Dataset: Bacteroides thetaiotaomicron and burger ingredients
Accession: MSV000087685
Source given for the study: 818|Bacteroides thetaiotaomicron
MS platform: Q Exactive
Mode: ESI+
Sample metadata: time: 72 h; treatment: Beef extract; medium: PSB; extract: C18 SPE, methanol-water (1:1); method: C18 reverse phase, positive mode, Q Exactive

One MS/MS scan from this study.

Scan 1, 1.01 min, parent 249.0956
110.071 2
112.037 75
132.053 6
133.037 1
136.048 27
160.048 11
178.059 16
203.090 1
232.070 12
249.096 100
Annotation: Carnosine, C9H14N4O3, [M+Na]+, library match (level 2). SMILES NCCC(=O)NC(Cc1cnc[nH]1)C(=O)O
